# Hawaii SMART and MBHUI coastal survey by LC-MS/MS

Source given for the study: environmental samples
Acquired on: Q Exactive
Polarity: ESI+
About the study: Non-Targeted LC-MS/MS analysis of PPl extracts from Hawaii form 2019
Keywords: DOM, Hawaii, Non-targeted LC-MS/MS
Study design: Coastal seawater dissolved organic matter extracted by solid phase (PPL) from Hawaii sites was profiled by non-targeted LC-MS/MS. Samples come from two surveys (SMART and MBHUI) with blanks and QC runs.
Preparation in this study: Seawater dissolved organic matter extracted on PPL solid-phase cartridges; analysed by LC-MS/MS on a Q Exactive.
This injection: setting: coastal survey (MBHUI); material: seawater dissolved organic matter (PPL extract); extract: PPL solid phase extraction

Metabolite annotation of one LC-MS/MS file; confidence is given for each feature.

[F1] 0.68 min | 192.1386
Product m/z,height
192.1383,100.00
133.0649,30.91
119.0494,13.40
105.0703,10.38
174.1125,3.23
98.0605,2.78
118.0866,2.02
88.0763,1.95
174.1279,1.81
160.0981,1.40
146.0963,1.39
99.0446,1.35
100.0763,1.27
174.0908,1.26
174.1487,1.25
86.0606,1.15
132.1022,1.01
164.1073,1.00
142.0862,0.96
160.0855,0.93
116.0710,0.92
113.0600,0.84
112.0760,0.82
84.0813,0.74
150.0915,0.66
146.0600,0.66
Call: Ion formula C12H18NO+; adduct and structure open. Estimated probability 1.00.
Peaks: 192.1383 = C12H18NO+ (precursor); 174.1279 = C12H16N+ (loss of H2O); 146.0963 = C10H12N+ (loss of C2H6O); 133.0649 = C9H9O+ (loss of C3H9N); 119.0494 = C8H7O+ (loss of C4H11N); 105.0703 = C8H9+ (loss of C4H9NO); 100.0763 = C5H10NO+ (loss of C7H8); 98.0605 = C5H8NO+ (loss of C7H10); 88.0763 = C4H10NO+
Structure candidates for C12H18NO [M]+, most likely first: trimethyl-[2-(4-methylphenyl)-2-oxoethyl]azanium, Cc1ccc(C(=O)C[N+](C)(C)C)cc1: 25%; not listed: 75%

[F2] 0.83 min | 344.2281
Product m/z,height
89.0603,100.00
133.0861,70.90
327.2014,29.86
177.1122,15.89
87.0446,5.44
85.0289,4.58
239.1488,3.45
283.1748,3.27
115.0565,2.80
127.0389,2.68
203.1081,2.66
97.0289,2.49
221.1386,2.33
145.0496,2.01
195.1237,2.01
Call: C14H30O8, seen as [M+NH4]+; assigned to heptaethylene glycol, OCCOCCOCCOCCOCCOCCOCCO. Class: Organooxygen compounds. Estimated probability 0.95.
Peaks: 327.2014 = C14H31O8+ (loss of NH3); 177.1122 = C8H17O4+; 133.0861 = C6H13O3+; 89.0603 = C4H9O2+; 87.0446 = C4H7O2+; 85.0289 = C4H5O2+
Structure candidates for C14H30O8 [M+NH4]+, most likely first: heptaethylene glycol, OCCOCCOCCOCCOCCOCCOCCO: 95%; not listed: 5%

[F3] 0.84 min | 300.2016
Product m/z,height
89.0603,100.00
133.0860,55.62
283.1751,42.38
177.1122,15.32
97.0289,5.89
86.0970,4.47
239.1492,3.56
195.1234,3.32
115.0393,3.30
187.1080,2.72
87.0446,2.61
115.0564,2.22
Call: C12H26O7, seen as [M+NH4]+; assigned to Hexaethylene glycol, OCCOCCOCCOCCOCCOCCO. Class: Organooxygen compounds. Estimated probability 0.94.
Peaks: 283.1751 = C12H27O7+ (loss of NH3); 133.0860 = C6H13O3+; 97.0289 = C5H5O2+; 89.0603 = C4H9O2+
Structure candidates for C12H26O7 [M+NH4]+, most likely first: Hexaethylene glycol, OCCOCCOCCOCCOCCOCCO: 94%; not listed: 6%

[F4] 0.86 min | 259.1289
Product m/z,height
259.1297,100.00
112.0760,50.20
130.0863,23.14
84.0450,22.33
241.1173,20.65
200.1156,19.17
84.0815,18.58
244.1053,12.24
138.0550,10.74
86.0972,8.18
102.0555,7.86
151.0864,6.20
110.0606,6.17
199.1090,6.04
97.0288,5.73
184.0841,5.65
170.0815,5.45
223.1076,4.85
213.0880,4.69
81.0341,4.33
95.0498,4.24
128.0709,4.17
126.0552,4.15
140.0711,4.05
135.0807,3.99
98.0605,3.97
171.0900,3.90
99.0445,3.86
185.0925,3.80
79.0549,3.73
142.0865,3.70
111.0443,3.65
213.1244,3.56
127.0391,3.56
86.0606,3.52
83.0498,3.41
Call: C11H19N2O5+; most likely C11H18N2O5 as [M+H]+. No structure assigned. Class: Carboxylic acids and derivatives. Estimated probability 0.82.
Peaks: 259.1297 = C11H19N2O5+ (precursor); 244.1053 = C10H16N2O5+•; 223.1076 = C11H15N2O3+ (loss of 2 H2O); 213.1244 = C10H17N2O3+ (loss of CH2O2); 213.0880 = C9H13N2O4+ (loss of C2H6O); 199.1090 = C9H15N2O3+ (loss of C2H4O2); 185.0925 = C8H13N2O3+ (loss of C3H6O2); 184.0841 = C8H12N2O3+•; 170.0815 = C8H12NO3+ (loss of C3H7NO2); 151.0864 = C8H11N2O+; 142.0865 = C7H12NO2+; 140.0711 = C7H10NO2+; 138.0550 = C7H8NO2+; 135.0807 = C9H11O+; 130.0863 = C6H12NO2+; 128.0709 = C6H10NO2+; 127.0391 = C6H7O3+; 126.0552 = C6H8NO2+; 112.0760 = C6H10NO+; 111.0443 = C6H7O2+; 110.0606 = C6H8NO+; 102.0555 = C4H8NO2+; 99.0445 = C5H7O2+; 98.0605 = C5H8NO+; 97.0288 = C5H5O2+; 95.0498 = C6H7O+; 86.0972 = C5H12N+; 86.0606 = C4H8NO+; 84.0815 = C5H10N+; 84.0450 = C4H6NO+; 83.0498 = C5H7O+; 81.0341 = C5H5O+; 79.0549 = C6H7+

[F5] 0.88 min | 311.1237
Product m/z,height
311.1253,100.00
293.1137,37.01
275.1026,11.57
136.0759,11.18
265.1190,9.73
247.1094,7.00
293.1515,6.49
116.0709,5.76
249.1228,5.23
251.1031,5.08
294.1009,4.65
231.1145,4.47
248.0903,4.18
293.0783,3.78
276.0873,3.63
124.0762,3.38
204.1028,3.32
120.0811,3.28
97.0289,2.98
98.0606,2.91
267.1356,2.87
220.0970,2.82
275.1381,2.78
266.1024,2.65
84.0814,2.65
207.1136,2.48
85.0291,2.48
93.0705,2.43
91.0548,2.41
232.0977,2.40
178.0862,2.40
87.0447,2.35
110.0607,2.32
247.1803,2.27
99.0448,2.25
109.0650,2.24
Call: C14H19N2O6+; most likely C14H18N2O6 as [M+H]+. No structure assigned. Estimated probability 0.84.
Peaks: 311.1253 = C14H19N2O6+ (precursor); 293.1137 = C14H17N2O5+ (loss of H2O); 276.0873 = C14H14NO5+ (loss of H2O + NH3); 275.1026 = C14H15N2O4+ (loss of 2 H2O); 266.1024 = C13H16NO5+ (loss of CH3NO); 265.1190 = C13H17N2O4+ (loss of CH2O2); 251.1031 = C12H15N2O4+ (loss of C2H4O2); 232.0977 = C13H14NO3+ (loss of CH5NO3); 220.0970 = C12H14NO3+ (loss of C2H5NO3); 207.1136 = C11H15N2O2+; 204.1028 = C12H14NO2+; 178.0862 = C10H12NO2+; 136.0759 = C8H10NO+; 124.0762 = C7H10NO+; 120.0811 = C8H10N+; 116.0709 = C5H10NO2+; 110.0607 = C6H8NO+; 109.0650 = C7H9O+; 99.0448 = C5H7O2+; 98.0606 = C5H8NO+; 97.0289 = C5H5O2+; 93.0705 = C7H9+; 91.0548 = C7H7+; 87.0447 = C4H7O2+; 85.0291 = C4H5O2+; 84.0814 = C5H10N+
Structure candidates for C14H18N2O6 [M+H]+, most likely first: O=C(O)CCCCN=CC=C1C=C(C(=O)O)NC(C(=O)O)C1: 42%; Glutamyltyrosine, NC(CCC(=O)NC(Cc1ccc(O)cc1)C(=O)O)C(=O)O: 7%; tyrosylglutamic acid, NC(Cc1ccc(O)cc1)C(=O)NC(CCC(=O)O)C(=O)O: 3%; not listed: 48%

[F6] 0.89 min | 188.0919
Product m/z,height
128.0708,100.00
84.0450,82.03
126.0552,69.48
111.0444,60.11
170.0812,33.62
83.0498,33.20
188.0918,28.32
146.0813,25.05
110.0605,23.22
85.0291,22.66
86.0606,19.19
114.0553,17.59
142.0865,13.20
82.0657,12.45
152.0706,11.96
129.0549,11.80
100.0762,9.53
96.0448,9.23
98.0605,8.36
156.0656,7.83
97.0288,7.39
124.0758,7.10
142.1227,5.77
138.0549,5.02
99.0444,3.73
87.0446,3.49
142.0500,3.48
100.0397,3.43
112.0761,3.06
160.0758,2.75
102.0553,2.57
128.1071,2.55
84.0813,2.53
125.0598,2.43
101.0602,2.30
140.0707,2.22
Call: Ion formula C8H14NO4+; adduct and structure open. Class: Organooxygen compounds. Estimated probability 1.00.
Peaks: 188.0918 = C8H14NO4+ (precursor); 170.0812 = C8H12NO3+ (loss of H2O); 156.0656 = C7H10NO3+ (loss of CH4O); 152.0706 = C8H10NO2+ (loss of 2 H2O); 146.0813 = C6H12NO3+ (loss of C2H2O); 142.0865 = C7H12NO2+ (loss of CH2O2); 138.0549 = C7H8NO2+ (loss of CH6O2); 129.0549 = C6H9O3+ (loss of C2H5NO); 128.0708 = C6H10NO2+ (loss of C2H4O2); 126.0552 = C6H8NO2+ (loss of C2H6O2); 124.0758 = C7H10NO+ (loss of CH2O2 + H2O); 114.0553 = C5H8NO2+ (loss of C3H6O2); 111.0444 = C6H7O2+ (loss of C2H7NO2); 110.0605 = C6H8NO+ (loss of C2H6O3); 100.0762 = C5H10NO+ (loss of C3H4O3); 98.0605 = C5H8NO+ (loss of C3H6O3); 97.0288 = C5H5O2+ (loss of C3H9NO2); 96.0448 = C5H6NO+ (loss of C3H8O3); 86.0606 = C4H8NO+; 85.0291 = C4H5O2+; 84.0450 = C4H6NO+; 83.0498 = C5H7O+; 82.0657 = C5H8N+

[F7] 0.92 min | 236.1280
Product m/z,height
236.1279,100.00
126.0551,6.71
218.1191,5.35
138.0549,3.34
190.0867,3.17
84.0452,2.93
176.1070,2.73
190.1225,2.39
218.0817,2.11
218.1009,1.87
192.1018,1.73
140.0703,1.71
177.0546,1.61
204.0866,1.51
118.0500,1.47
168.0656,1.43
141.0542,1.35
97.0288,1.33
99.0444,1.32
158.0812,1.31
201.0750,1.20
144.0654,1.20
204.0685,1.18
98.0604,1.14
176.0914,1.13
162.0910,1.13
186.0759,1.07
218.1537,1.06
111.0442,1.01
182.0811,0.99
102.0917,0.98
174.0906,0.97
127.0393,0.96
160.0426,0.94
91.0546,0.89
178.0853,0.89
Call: Ion formula C13H18NO3+; adduct and structure open. Estimated probability 0.99.
Peaks: 236.1279 = C13H18NO3+ (precursor); 192.1018 = C11H14NO2+ (loss of C2H4O); 190.1225 = C12H16NO+ (loss of CH2O2); 190.0867 = C11H12NO2+ (loss of C2H6O); 182.0811 = C9H12NO3+ (loss of C4H6); 177.0546 = C10H9O3+ (loss of C3H9N); 176.1070 = C11H14NO+ (loss of C2H4O2); 168.0656 = C8H10NO3+ (loss of C5H8); 162.0910 = C10H12NO+ (loss of C3H6O2); 158.0812 = C7H12NO3+ (loss of C6H6); 144.0654 = C6H10NO3+ (loss of C7H8); 141.0542 = C7H9O3+ (loss of C6H9N); 140.0703 = C7H10NO2+ (loss of C6H8O); 138.0549 = C7H8NO2+ (loss of C6H10O); 127.0393 = C6H7O3+; 126.0551 = C6H8NO2+; 118.0500 = C4H8NO3+; 111.0442 = C6H7O2+; 102.0917 = C5H12NO+; 99.0444 = C5H7O2+; 98.0604 = C5H8NO+; 97.0288 = C5H5O2+; 91.0546 = C7H7+; 84.0452 = C4H6NO+

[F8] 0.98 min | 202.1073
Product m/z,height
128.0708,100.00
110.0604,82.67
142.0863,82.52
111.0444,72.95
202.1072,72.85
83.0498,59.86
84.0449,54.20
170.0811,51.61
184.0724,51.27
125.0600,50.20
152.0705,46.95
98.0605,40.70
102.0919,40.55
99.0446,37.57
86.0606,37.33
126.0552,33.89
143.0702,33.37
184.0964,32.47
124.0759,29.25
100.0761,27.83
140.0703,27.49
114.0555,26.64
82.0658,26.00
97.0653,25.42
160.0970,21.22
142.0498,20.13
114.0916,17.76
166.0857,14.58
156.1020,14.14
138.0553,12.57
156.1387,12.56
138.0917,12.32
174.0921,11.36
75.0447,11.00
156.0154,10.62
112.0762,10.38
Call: Formula only (level 4): ion C9H16NO4+; adduct uncertain.
Peaks: 202.1072 = C9H16NO4+ (precursor); 184.0964 = C9H14NO3+ (loss of H2O); 170.0811 = C8H12NO3+ (loss of CH4O); 166.0857 = C9H12NO2+ (loss of 2 H2O); 160.0970 = C7H14NO3+ (loss of C2H2O); 156.1020 = C8H14NO2+ (loss of CH2O2); 152.0705 = C8H10NO2+ (loss of CH6O2); 143.0702 = C7H11O3+ (loss of C2H5NO); 142.0863 = C7H12NO2+ (loss of C2H4O2); 142.0498 = C6H8NO3+ (loss of C3H8O); 140.0703 = C7H10NO2+ (loss of C2H6O2); 138.0917 = C8H12NO+ (loss of CH2O2 + H2O); 138.0553 = C7H8NO2+ (loss of C2H8O2); 128.0708 = C6H10NO2+ (loss of C3H6O2); 126.0552 = C6H8NO2+ (loss of C3H8O2); 125.0600 = C7H9O2+ (loss of C2H7NO2); 124.0759 = C7H10NO+ (loss of C2H6O3); 114.0916 = C6H12NO+ (loss of C3H4O3); 114.0555 = C5H8NO2+ (loss of C4H8O2); 112.0762 = C6H10NO+ (loss of C3H6O3); 111.0444 = C6H7O2+ (loss of C3H9NO2); 110.0604 = C6H8NO+ (loss of C3H8O3); 102.0919 = C5H12NO+; 100.0761 = C5H10NO+; 99.0446 = C5H7O2+; 98.0605 = C5H8NO+; 97.0653 = C6H9O+; 86.0606 = C4H8NO+; 84.0449 = C4H6NO+; 83.0498 = C5H7O+; 82.0658 = C5H8N+; 75.0447 = C3H7O2+
